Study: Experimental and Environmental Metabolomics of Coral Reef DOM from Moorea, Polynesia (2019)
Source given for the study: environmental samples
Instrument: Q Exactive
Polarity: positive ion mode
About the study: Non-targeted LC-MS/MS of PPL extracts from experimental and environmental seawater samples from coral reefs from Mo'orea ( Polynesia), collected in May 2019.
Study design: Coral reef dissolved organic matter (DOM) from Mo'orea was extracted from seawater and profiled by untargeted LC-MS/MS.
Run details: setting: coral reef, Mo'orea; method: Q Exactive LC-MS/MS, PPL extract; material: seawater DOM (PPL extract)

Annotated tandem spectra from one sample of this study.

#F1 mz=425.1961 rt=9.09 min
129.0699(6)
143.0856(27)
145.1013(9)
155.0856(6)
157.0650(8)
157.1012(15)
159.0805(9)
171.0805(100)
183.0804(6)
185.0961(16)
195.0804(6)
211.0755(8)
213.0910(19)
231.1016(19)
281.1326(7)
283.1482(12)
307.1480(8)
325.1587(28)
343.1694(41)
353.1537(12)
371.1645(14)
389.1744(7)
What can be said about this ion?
Composition C25H29O6+; not identified further.
Fragment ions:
m/z 129.0699 C10H9+
m/z 143.0856 C11H11+
m/z 145.1013 C11H13+
m/z 155.0856 C12H11+
m/z 157.0650 C11H9O+
m/z 157.1012 C12H13+
m/z 159.0805 C11H11O+
m/z 171.0805 C12H11O+
m/z 183.0804 C13H11O+
m/z 185.0961 C13H13O+
m/z 195.0804 C14H11O+
m/z 211.0755 C14H11O2+
m/z 213.0910 C14H13O2+
m/z 231.1016 C14H15O3+
m/z 281.1326 C22H17+
m/z 283.1482 C22H19+
m/z 307.1480 C24H19+
m/z 325.1587 C24H21O+
m/z 343.1694 C24H23O2+
m/z 353.1537 C25H21O2+
m/z 371.1645 C25H23O3+
m/z 389.1744 C25H25O4+

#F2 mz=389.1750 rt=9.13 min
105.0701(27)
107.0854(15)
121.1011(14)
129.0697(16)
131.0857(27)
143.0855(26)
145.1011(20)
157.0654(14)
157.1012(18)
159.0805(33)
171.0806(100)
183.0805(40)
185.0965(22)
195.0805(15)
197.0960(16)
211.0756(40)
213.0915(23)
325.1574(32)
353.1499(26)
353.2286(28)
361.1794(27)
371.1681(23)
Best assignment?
Composition C25H25O4+; not identified further. Possibly formed in the source.
Fragment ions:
m/z 105.0701 C8H9+
m/z 107.0854 C8H11+
m/z 121.1011 C9H13+
m/z 129.0697 C10H9+
m/z 131.0857 C10H11+
m/z 143.0855 C11H11+
m/z 145.1011 C11H13+
m/z 157.0654 C11H9O+
m/z 157.1012 C12H13+
m/z 159.0805 C11H11O+
m/z 171.0806 C12H11O+
m/z 183.0805 C13H11O+
m/z 185.0965 C13H13O+
m/z 195.0805 C14H11O+
m/z 197.0960 C14H13O+
m/z 211.0756 C14H11O2+
m/z 213.0915 C14H13O2+
m/z 361.1794 C24H25O3+

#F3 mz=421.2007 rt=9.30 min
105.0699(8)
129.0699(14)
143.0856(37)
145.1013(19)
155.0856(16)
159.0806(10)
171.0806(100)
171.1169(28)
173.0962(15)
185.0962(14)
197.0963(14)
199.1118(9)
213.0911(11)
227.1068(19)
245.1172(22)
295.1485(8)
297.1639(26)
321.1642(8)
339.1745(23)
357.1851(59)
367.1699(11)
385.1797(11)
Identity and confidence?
Composition C26H29O5+; not identified further.
Fragment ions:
m/z 105.0699 C8H9+
m/z 129.0699 C10H9+
m/z 143.0856 C11H11+
m/z 145.1013 C11H13+
m/z 155.0856 C12H11+
m/z 159.0806 C11H11O+
m/z 171.0806 C12H11O+
m/z 171.1169 C13H15+
m/z 173.0962 C12H13O+
m/z 185.0962 C13H13O+
m/z 197.0963 C14H13O+
m/z 199.1118 C14H15O+
m/z 213.0911 C14H13O2+
m/z 227.1068 C15H15O2+
m/z 245.1172 C15H17O3+
m/z 295.1485 C23H19+
m/z 297.1639 C23H21+
m/z 321.1642 C25H21+
m/z 339.1745 C25H23O+
m/z 357.1851 C25H25O2+
m/z 367.1699 C26H23O2+
m/z 385.1797 C26H25O3+

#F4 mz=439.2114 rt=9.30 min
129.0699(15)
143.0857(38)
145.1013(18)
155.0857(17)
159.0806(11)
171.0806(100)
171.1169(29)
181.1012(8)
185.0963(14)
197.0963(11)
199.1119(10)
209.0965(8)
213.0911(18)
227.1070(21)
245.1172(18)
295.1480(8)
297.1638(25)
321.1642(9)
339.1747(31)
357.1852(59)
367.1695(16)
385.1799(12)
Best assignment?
Composition C26H31O6+; not identified further.
Fragment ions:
m/z 129.0699 C10H9+
m/z 143.0857 C11H11+
m/z 145.1013 C11H13+
m/z 155.0857 C12H11+
m/z 159.0806 C11H11O+
m/z 171.0806 C12H11O+
m/z 171.1169 C13H15+
m/z 181.1012 C14H13+
m/z 185.0963 C13H13O+
m/z 197.0963 C14H13O+
m/z 199.1119 C14H15O+
m/z 209.0965 C15H13O+
m/z 213.0911 C14H13O2+
m/z 227.1070 C15H15O2+
m/z 245.1172 C15H17O3+
m/z 295.1480 C23H19+
m/z 297.1638 C23H21+
m/z 321.1642 C25H21+
m/z 339.1747 C25H23O+
m/z 357.1852 C25H25O2+
m/z 367.1695 C26H23O2+
m/z 385.1799 C26H25O3+

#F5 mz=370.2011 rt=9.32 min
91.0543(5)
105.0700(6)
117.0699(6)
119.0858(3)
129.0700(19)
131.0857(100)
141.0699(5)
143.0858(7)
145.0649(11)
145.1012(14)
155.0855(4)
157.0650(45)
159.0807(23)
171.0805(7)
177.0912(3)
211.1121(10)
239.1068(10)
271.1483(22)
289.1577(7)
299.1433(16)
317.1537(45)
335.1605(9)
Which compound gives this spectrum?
Composition C22H28NO4+; not identified further.
Fragment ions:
m/z 91.0543 C7H7+
m/z 105.0700 C8H9+
m/z 117.0699 C9H9+
m/z 129.0700 C10H9+
m/z 131.0857 C10H11+
m/z 141.0699 C11H9+
m/z 143.0858 C11H11+
m/z 145.0649 C10H9O+
m/z 145.1012 C11H13+
m/z 157.0650 C11H9O+
m/z 159.0807 C11H11O+
m/z 171.0805 C12H11O+
m/z 211.1121 C15H15O+
m/z 239.1068 C16H15O2+
m/z 271.1483 C21H19+
m/z 299.1433 C22H19O+
m/z 317.1537 C22H21O2+

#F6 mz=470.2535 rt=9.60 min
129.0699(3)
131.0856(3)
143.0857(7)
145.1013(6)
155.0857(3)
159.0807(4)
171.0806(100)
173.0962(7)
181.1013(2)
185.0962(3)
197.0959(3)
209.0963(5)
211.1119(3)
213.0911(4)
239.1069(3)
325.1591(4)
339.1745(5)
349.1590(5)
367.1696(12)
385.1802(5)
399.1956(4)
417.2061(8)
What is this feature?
C27H36NO6+; most likely C27H32O6 as [M+NH4]+. No structure assigned.
Fragment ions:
m/z 143.0857 C11H11+
m/z 145.1013 C11H13+
m/z 159.0807 C11H11O+
m/z 171.0806 C12H11O+
m/z 173.0962 C12H13O+
m/z 209.0963 C15H13O+
m/z 213.0911 C14H13O2+
m/z 339.1745 C25H23O+
m/z 367.1696 C26H23O2+
m/z 385.1802 C26H25O3+
m/z 417.2061 C27H29O4+

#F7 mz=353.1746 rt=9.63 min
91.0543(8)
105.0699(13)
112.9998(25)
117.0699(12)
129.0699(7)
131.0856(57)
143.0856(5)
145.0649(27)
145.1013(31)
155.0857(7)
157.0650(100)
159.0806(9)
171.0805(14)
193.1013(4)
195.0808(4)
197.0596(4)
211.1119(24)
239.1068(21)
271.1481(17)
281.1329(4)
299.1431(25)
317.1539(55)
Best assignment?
Composition C22H25O4+; not identified further.
Fragment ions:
m/z 91.0543 C7H7+
m/z 105.0699 C8H9+
m/z 117.0699 C9H9+
m/z 129.0699 C10H9+
m/z 131.0856 C10H11+
m/z 143.0856 C11H11+
m/z 145.0649 C10H9O+
m/z 145.1013 C11H13+
m/z 155.0857 C12H11+
m/z 157.0650 C11H9O+
m/z 159.0806 C11H11O+
m/z 171.0805 C12H11O+
m/z 197.0596 C13H9O2+
m/z 211.1119 C15H15O+
m/z 239.1068 C16H15O2+
m/z 271.1481 C21H19+
m/z 281.1329 C22H17+
m/z 299.1431 C22H19O+
m/z 317.1539 C22H21O2+

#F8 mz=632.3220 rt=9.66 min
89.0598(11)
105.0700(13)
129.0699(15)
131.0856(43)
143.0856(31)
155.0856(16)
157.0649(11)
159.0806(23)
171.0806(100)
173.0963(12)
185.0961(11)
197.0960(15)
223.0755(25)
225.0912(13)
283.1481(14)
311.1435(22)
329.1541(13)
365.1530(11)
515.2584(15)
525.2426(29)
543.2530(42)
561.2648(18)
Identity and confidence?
C37H46NO8+; most likely C37H42O8 as [M+NH4]+. No structure assigned.
Fragment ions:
m/z 105.0700 C8H9+
m/z 129.0699 C10H9+
m/z 131.0856 C10H11+
m/z 143.0856 C11H11+
m/z 155.0856 C12H11+
m/z 157.0649 C11H9O+
m/z 159.0806 C11H11O+
m/z 171.0806 C12H11O+
m/z 173.0963 C12H13O+
m/z 185.0961 C13H13O+
m/z 197.0960 C14H13O+
m/z 223.0755 C15H11O2+
m/z 225.0912 C15H13O2+
m/z 283.1481 C22H19+
m/z 311.1435 C23H19O+
m/z 329.1541 C23H21O2+
m/z 365.1530 C26H21O2+
m/z 515.2584 C36H35O3+
m/z 543.2530 C37H35O4+
m/z 561.2648 C37H37O5+

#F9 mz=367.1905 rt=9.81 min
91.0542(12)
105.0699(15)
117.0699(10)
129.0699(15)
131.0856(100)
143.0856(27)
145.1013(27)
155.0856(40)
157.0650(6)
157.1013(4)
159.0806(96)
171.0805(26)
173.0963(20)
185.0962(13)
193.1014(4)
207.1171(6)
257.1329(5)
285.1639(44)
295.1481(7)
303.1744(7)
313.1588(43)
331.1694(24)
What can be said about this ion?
Composition C23H27O4+; not identified further.
Fragment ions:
m/z 91.0542 C7H7+
m/z 105.0699 C8H9+
m/z 117.0699 C9H9+
m/z 129.0699 C10H9+
m/z 131.0856 C10H11+
m/z 143.0856 C11H11+
m/z 145.1013 C11H13+
m/z 155.0856 C12H11+
m/z 157.0650 C11H9O+
m/z 159.0806 C11H11O+
m/z 171.0805 C12H11O+
m/z 173.0963 C12H13O+
m/z 185.0962 C13H13O+
m/z 193.1014 C15H13+
m/z 207.1171 C16H15+
m/z 257.1329 C20H17+
m/z 285.1639 C22H21+
m/z 295.1481 C23H19+
m/z 303.1744 C22H23O+
m/z 313.1588 C23H21O+
m/z 331.1694 C23H23O2+

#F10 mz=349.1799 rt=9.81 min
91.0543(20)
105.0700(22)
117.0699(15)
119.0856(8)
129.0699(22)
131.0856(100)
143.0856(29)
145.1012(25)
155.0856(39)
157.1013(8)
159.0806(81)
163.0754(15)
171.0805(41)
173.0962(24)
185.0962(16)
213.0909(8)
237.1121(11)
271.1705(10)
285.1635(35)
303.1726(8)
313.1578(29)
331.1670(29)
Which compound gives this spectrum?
Composition C23H25O3+; not identified further.
Fragment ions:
m/z 91.0543 C7H7+
m/z 105.0700 C8H9+
m/z 117.0699 C9H9+
m/z 119.0856 C9H11+
m/z 129.0699 C10H9+
m/z 131.0856 C10H11+
m/z 143.0856 C11H11+
m/z 145.1012 C11H13+
m/z 155.0856 C12H11+
m/z 157.1013 C12H13+
m/z 159.0806 C11H11O+
m/z 163.0754 C10H11O2+
m/z 171.0805 C12H11O+
m/z 173.0962 C12H13O+
m/z 185.0962 C13H13O+
m/z 213.0909 C14H13O2+
m/z 285.1635 C22H21+
m/z 313.1578 C23H21O+

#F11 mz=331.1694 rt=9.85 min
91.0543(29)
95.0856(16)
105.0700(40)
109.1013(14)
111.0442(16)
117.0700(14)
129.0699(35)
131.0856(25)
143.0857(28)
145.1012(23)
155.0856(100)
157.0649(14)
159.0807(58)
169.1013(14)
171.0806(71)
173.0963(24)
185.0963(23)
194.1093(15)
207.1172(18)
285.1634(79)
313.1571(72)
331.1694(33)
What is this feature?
Composition C23H23O2+; not identified further. This ion alone may not settle the call. Possibly an in-source product of F9.
Fragment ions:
m/z 91.0543 C7H7+
m/z 95.0856 C7H11+
m/z 105.0700 C8H9+
m/z 109.1013 C8H13+
m/z 111.0442 C6H7O2+
m/z 117.0700 C9H9+
m/z 129.0699 C10H9+
m/z 131.0856 C10H11+
m/z 143.0857 C11H11+
m/z 145.1012 C11H13+
m/z 155.0856 C12H11+
m/z 157.0649 C11H9O+
m/z 159.0807 C11H11O+
m/z 169.1013 C13H13+
m/z 171.0806 C12H11O+
m/z 173.0963 C12H13O+
m/z 185.0963 C13H13O+
m/z 194.1093 C15H14+•
m/z 207.1172 C16H15+
m/z 285.1634 C22H21+
m/z 331.1694 C23H23O2+ (precursor)

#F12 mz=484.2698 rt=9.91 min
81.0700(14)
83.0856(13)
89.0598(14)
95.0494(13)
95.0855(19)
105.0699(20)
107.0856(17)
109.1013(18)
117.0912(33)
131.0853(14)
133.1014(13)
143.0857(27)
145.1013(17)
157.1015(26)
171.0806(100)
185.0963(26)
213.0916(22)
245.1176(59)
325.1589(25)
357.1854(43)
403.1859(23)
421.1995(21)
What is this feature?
C28H38NO6+; most likely C28H34O6 as [M+NH4]+. No structure assigned.
Fragment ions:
m/z 81.0700 C6H9+
m/z 83.0856 C6H11+
m/z 95.0494 C6H7O+
m/z 95.0855 C7H11+
m/z 105.0699 C8H9+
m/z 107.0856 C8H11+
m/z 109.1013 C8H13+
m/z 117.0912 C6H13O2+
m/z 131.0853 C10H11+
m/z 133.1014 C10H13+
m/z 143.0857 C11H11+
m/z 145.1013 C11H13+
m/z 157.1015 C12H13+
m/z 171.0806 C12H11O+
m/z 185.0963 C13H13O+
m/z 213.0916 C14H13O2+
m/z 245.1176 C15H17O3+
m/z 357.1854 C25H25O2+

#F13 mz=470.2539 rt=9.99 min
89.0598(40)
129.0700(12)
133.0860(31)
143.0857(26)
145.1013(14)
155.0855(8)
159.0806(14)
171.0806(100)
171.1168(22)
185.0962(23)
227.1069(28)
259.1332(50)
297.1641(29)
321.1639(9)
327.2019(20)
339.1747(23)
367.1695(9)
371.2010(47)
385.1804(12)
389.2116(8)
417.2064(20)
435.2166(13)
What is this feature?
C27H36NO6+; most likely C27H32O6 as [M+NH4]+. No structure assigned.
Fragment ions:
m/z 129.0700 C10H9+
m/z 143.0857 C11H11+
m/z 145.1013 C11H13+
m/z 155.0855 C12H11+
m/z 159.0806 C11H11O+
m/z 171.0806 C12H11O+
m/z 171.1168 C13H15+
m/z 185.0962 C13H13O+
m/z 227.1069 C15H15O2+
m/z 259.1332 C16H19O3+
m/z 321.1639 C25H21+
m/z 339.1747 C25H23O+
m/z 367.1695 C26H23O2+
m/z 371.2010 C26H27O2+
m/z 385.1804 C26H25O3+
m/z 389.2116 C26H29O3+
m/z 417.2064 C27H29O4+
m/z 435.2166 C27H31O5+

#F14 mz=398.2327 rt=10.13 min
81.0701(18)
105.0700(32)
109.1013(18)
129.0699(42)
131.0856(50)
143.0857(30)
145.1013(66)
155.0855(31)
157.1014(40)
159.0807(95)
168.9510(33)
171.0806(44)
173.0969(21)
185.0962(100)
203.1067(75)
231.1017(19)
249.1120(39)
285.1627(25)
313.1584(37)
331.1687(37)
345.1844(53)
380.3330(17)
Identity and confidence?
C24H32NO4+; most likely C24H28O4 as [M+NH4]+. No structure assigned.
Fragment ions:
m/z 81.0701 C6H9+
m/z 105.0700 C8H9+
m/z 109.1013 C8H13+
m/z 129.0699 C10H9+
m/z 131.0856 C10H11+
m/z 143.0857 C11H11+
m/z 145.1013 C11H13+
m/z 155.0855 C12H11+
m/z 157.1014 C12H13+
m/z 159.0807 C11H11O+
m/z 171.0806 C12H11O+
m/z 173.0969 C12H13O+
m/z 185.0962 C13H13O+
m/z 203.1067 C13H15O2+
m/z 231.1017 C14H15O3+
m/z 249.1120 C14H17O4+
m/z 313.1584 C23H21O+
m/z 331.1687 C23H23O2+
m/z 345.1844 C24H25O2+

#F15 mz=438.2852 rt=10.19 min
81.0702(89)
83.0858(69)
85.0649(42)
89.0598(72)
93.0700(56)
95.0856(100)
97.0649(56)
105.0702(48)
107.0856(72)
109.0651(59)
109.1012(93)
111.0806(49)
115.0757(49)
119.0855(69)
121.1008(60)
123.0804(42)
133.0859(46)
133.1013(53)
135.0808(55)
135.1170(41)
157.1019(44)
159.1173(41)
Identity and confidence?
C24H40NO6+; most likely C24H36O6 as [M+NH4]+. No structure assigned.
Fragment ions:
m/z 81.0702 C6H9+
m/z 83.0858 C6H11+
m/z 85.0649 C5H9O+
m/z 93.0700 C7H9+
m/z 95.0856 C7H11+
m/z 97.0649 C6H9O+
m/z 105.0702 C8H9+
m/z 107.0856 C8H11+
m/z 109.0651 C7H9O+
m/z 109.1012 C8H13+
m/z 111.0806 C7H11O+
m/z 115.0757 C6H11O2+
m/z 119.0855 C9H11+
m/z 121.1008 C9H13+
m/z 123.0804 C8H11O+
m/z 133.1013 C10H13+
m/z 135.0808 C9H11O+
m/z 135.1170 C10H15+
m/z 157.1019 C12H13+
m/z 159.1173 C12H15+

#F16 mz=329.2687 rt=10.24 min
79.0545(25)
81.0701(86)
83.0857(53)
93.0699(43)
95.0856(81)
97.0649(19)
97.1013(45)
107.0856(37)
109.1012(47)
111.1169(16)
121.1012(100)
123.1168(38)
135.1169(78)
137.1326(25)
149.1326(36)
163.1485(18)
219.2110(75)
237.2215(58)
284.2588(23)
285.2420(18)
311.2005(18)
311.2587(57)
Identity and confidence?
Composition C19H37O4+; not identified further. Class: Glycerolipids.
Fragment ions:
m/z 79.0545 C6H7+
m/z 81.0701 C6H9+
m/z 83.0857 C6H11+
m/z 93.0699 C7H9+
m/z 95.0856 C7H11+
m/z 97.0649 C6H9O+
m/z 97.1013 C7H13+
m/z 107.0856 C8H11+
m/z 109.1012 C8H13+
m/z 111.1169 C8H15+
m/z 121.1012 C9H13+
m/z 123.1168 C9H15+
m/z 135.1169 C10H15+
m/z 137.1326 C10H17+
m/z 149.1326 C11H17+
m/z 163.1485 C12H19+
m/z 219.2110 C16H27+
m/z 237.2215 C16H29O+
m/z 285.2420 C17H33O3+
m/z 311.2587 C19H35O3+

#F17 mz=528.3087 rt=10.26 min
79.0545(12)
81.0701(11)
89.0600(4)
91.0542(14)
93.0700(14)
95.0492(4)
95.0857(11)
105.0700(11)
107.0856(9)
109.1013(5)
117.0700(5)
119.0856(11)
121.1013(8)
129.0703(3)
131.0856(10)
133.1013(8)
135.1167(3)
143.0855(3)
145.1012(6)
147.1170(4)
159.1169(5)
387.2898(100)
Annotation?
Lipid: LPE 22:5 (C27H46NO7P, [M+H]+). Double-bond position and branching are not determined.
Fragment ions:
m/z 79.0545 C6H7+
m/z 81.0701 C6H9+
m/z 91.0542 C7H7+
m/z 93.0700 C7H9+
m/z 95.0857 C7H11+
m/z 105.0700 C8H9+
m/z 107.0856 C8H11+
m/z 109.1013 C8H13+
m/z 117.0700 C9H9+
m/z 119.0856 C9H11+
m/z 121.1013 C9H13+
m/z 131.0856 C10H11+
m/z 133.1013 C10H13+
m/z 145.1012 C11H13+
m/z 159.1169 C12H15+
m/z 387.2898 C25H39O3+

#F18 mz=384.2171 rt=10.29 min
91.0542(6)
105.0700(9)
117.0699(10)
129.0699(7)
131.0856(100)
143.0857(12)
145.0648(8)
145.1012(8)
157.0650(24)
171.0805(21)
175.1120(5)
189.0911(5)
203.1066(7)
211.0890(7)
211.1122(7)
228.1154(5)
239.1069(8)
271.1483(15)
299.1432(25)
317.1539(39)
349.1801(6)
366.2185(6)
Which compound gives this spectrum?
Composition C23H30NO4+; not identified further.
Fragment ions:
m/z 91.0542 C7H7+
m/z 105.0700 C8H9+
m/z 117.0699 C9H9+
m/z 129.0699 C10H9+
m/z 131.0856 C10H11+
m/z 143.0857 C11H11+
m/z 145.0648 C10H9O+
m/z 145.1012 C11H13+
m/z 157.0650 C11H9O+
m/z 171.0805 C12H11O+
m/z 175.1120 C12H15O+
m/z 189.0911 C12H13O2+
m/z 203.1066 C13H15O2+
m/z 211.1122 C15H15O+
m/z 239.1069 C16H15O2+
m/z 271.1483 C21H19+
m/z 299.1432 C22H19O+
m/z 317.1539 C22H21O2+
m/z 349.1801 C23H25O3+

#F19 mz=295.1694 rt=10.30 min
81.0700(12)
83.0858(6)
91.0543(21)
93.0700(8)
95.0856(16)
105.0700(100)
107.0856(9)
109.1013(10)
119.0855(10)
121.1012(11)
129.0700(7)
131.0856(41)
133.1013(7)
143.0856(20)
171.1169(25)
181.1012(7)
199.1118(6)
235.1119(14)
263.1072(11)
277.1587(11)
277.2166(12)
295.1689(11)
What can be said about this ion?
Composition C20H23O2+; not identified further.
Fragment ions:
m/z 81.0700 C6H9+
m/z 83.0858 C6H11+
m/z 91.0543 C7H7+
m/z 93.0700 C7H9+
m/z 95.0856 C7H11+
m/z 105.0700 C8H9+
m/z 107.0856 C8H11+
m/z 109.1013 C8H13+
m/z 119.0855 C9H11+
m/z 121.1012 C9H13+
m/z 129.0700 C10H9+
m/z 131.0856 C10H11+
m/z 133.1013 C10H13+
m/z 143.0856 C11H11+
m/z 171.1169 C13H15+
m/z 181.1012 C14H13+
m/z 199.1118 C14H15O+
m/z 235.1119 C17H15O+
m/z 277.1587 C20H21O+
m/z 295.1689 C20H23O2+ (precursor)

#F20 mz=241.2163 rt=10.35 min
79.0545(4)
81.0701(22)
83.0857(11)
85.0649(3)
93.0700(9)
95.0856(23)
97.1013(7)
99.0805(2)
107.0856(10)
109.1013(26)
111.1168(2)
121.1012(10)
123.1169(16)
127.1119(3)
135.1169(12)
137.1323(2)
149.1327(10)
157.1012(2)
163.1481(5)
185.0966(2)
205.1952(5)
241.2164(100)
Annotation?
Composition C15H29O2+; not identified further.
Fragment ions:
m/z 79.0545 C6H7+
m/z 81.0701 C6H9+
m/z 83.0857 C6H11+
m/z 85.0649 C5H9O+
m/z 93.0700 C7H9+
m/z 95.0856 C7H11+
m/z 97.1013 C7H13+
m/z 99.0805 C6H11O+
m/z 107.0856 C8H11+
m/z 109.1013 C8H13+
m/z 111.1168 C8H15+
m/z 121.1012 C9H13+
m/z 123.1169 C9H15+
m/z 127.1119 C8H15O+
m/z 137.1323 C10H17+
m/z 163.1481 C12H19+
m/z 205.1952 C15H25+
m/z 241.2164 C15H29O2+ (precursor)

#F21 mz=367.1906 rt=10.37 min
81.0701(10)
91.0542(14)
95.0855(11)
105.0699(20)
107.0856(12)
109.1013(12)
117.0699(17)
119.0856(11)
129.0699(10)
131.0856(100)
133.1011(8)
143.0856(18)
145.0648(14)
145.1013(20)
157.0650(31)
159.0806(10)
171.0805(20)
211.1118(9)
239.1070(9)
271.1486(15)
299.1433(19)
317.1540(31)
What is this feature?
Composition C23H27O4+; not identified further.
Fragment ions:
m/z 81.0701 C6H9+
m/z 91.0542 C7H7+
m/z 95.0855 C7H11+
m/z 105.0699 C8H9+
m/z 107.0856 C8H11+
m/z 109.1013 C8H13+
m/z 117.0699 C9H9+
m/z 119.0856 C9H11+
m/z 129.0699 C10H9+
m/z 131.0856 C10H11+
m/z 133.1011 C10H13+
m/z 143.0856 C11H11+
m/z 145.0648 C10H9O+
m/z 145.1013 C11H13+
m/z 157.0650 C11H9O+
m/z 159.0806 C11H11O+
m/z 171.0805 C12H11O+
m/z 211.1118 C15H15O+
m/z 239.1070 C16H15O2+
m/z 271.1486 C21H19+
m/z 299.1433 C22H19O+
m/z 317.1540 C22H21O2+

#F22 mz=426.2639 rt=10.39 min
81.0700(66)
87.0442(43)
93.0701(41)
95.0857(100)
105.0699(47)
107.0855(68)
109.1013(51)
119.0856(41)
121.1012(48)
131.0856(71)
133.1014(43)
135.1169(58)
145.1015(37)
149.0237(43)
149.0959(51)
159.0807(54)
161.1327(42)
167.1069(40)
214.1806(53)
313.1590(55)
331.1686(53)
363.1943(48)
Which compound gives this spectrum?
Composition C26H36NO4+; not identified further.
Fragment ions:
m/z 81.0700 C6H9+
m/z 87.0442 C4H7O2+
m/z 93.0701 C7H9+
m/z 95.0857 C7H11+
m/z 105.0699 C8H9+
m/z 107.0855 C8H11+
m/z 109.1013 C8H13+
m/z 119.0856 C9H11+
m/z 121.1012 C9H13+
m/z 131.0856 C10H11+
m/z 133.1014 C10H13+
m/z 135.1169 C10H15+
m/z 145.1015 C11H13+
m/z 149.0237 C8H5O3+
m/z 149.0959 C10H13O+
m/z 159.0807 C11H11O+
m/z 161.1327 C12H17+
m/z 167.1069 C10H15O2+
m/z 214.1806 C12H24NO2+
m/z 313.1590 C23H21O+
m/z 331.1686 C23H23O2+

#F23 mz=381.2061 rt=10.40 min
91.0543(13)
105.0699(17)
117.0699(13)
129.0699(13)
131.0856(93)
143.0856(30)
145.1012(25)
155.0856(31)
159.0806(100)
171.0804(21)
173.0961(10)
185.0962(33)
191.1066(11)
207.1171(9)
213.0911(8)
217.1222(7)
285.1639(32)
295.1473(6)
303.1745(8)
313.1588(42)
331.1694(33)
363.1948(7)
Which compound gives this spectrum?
Composition C24H29O4+; not identified further.
Fragment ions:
m/z 91.0543 C7H7+
m/z 105.0699 C8H9+
m/z 117.0699 C9H9+
m/z 129.0699 C10H9+
m/z 131.0856 C10H11+
m/z 143.0856 C11H11+
m/z 145.1012 C11H13+
m/z 155.0856 C12H11+
m/z 159.0806 C11H11O+
m/z 171.0804 C12H11O+
m/z 173.0961 C12H13O+
m/z 185.0962 C13H13O+
m/z 191.1066 C12H15O2+
m/z 207.1171 C16H15+
m/z 213.0911 C14H13O2+
m/z 217.1222 C14H17O2+
m/z 285.1639 C22H21+
m/z 295.1473 C23H19+
m/z 303.1745 C22H23O+
m/z 313.1588 C23H21O+
m/z 331.1694 C23H23O2+
m/z 363.1948 C24H27O3+

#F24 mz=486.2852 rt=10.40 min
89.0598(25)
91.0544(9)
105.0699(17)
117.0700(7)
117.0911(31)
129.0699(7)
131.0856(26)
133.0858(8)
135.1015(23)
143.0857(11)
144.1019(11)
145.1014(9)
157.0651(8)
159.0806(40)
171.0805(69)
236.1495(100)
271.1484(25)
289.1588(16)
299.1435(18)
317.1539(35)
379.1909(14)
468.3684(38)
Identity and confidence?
Composition C28H40NO6+; not identified further.
Fragment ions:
m/z 91.0544 C7H7+
m/z 105.0699 C8H9+
m/z 117.0700 C9H9+
m/z 117.0911 C6H13O2+
m/z 129.0699 C10H9+
m/z 131.0856 C10H11+
m/z 135.1015 C6H15O3+
m/z 143.0857 C11H11+
m/z 145.1014 C11H13+
m/z 157.0651 C11H9O+
m/z 159.0806 C11H11O+
m/z 171.0805 C12H11O+
m/z 236.1495 C10H22NO5+

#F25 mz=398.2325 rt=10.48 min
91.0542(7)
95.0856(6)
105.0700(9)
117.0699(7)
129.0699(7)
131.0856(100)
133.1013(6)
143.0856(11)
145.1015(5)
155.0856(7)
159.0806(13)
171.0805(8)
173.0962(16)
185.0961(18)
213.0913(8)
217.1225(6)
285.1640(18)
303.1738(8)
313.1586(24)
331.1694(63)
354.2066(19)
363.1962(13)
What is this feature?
C24H32NO4+; most likely C24H28O4 as [M+NH4]+. No structure assigned.
Fragment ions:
m/z 91.0542 C7H7+
m/z 95.0856 C7H11+
m/z 105.0700 C8H9+
m/z 117.0699 C9H9+
m/z 129.0699 C10H9+
m/z 131.0856 C10H11+
m/z 133.1013 C10H13+
m/z 143.0856 C11H11+
m/z 145.1015 C11H13+
m/z 155.0856 C12H11+
m/z 159.0806 C11H11O+
m/z 171.0805 C12H11O+
m/z 173.0962 C12H13O+
m/z 185.0961 C13H13O+
m/z 213.0913 C14H13O2+
m/z 217.1225 C14H17O2+
m/z 285.1640 C22H21+
m/z 303.1738 C22H23O+
m/z 313.1586 C23H21O+
m/z 331.1694 C23H23O2+
m/z 354.2066 C22H28NO3+
m/z 363.1962 C24H27O3+
